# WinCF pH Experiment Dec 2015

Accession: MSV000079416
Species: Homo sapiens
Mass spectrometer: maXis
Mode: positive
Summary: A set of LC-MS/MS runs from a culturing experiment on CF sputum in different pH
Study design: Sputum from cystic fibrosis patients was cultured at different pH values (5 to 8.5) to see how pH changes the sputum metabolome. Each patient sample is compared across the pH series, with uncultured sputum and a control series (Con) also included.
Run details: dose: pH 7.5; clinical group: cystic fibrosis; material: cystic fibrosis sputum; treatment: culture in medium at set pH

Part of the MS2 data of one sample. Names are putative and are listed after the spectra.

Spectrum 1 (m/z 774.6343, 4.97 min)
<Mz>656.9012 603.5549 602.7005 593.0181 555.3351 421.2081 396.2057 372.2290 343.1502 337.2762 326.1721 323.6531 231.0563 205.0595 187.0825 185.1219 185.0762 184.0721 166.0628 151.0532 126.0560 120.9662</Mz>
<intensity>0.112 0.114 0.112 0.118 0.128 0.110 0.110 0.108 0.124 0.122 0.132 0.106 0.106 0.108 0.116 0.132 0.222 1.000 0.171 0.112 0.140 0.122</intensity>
<ann>"" "" "" "" "" "" "" "" "" "C24H35N+•" "" "" "" "" "" "" "" "" "C5H13NO3P+" "C12H7+" "" ""</ann>
Spectrum 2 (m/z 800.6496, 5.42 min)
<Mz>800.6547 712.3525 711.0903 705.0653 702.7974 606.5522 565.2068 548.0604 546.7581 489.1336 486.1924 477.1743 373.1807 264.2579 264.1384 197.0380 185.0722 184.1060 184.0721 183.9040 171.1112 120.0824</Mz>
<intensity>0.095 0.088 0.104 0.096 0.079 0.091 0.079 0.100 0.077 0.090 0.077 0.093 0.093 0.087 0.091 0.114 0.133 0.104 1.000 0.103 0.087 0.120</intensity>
<ann>"precursor" "" "" "" "" "C35H77NO4P+ (loss of C11H14O3)" "" "" "" "" "" "" "" "" "C18H18NO+" "" "" "" "" "" "" ""</ann>
Spectrum 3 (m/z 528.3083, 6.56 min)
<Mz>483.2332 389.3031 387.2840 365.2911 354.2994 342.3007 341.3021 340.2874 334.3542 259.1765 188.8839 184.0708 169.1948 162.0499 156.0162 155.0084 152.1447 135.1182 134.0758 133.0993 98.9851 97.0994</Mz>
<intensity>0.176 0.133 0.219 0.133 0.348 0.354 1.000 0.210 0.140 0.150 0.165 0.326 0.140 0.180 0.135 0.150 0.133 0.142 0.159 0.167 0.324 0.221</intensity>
<ann>"" "C25H41O3+ (loss of C2H6NO4P)" "" "C22H39NO3+•" "C21H40NO3+ (loss of C6H7O4P)" "C20H40NO3+ (loss of C7H7O4P)" "C21H41O3+ (loss of C6H6NO4P)" "" "" "" "" "" "C12H25+" "" "" "" "" "" "" "" "" ""</ann>

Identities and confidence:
1 (774.6343): Level 3: PC O-36:1 | C44H88NO7P | [M+H]+. Only the total of carbons and double bonds is known.
2 (800.6496): [M+H]+ of PC O-38:2, C46H90NO7P (rule-based lipid annotation).
3 (528.3083): Formula only (level 4): ion C27H47NO7P+; adduct uncertain.
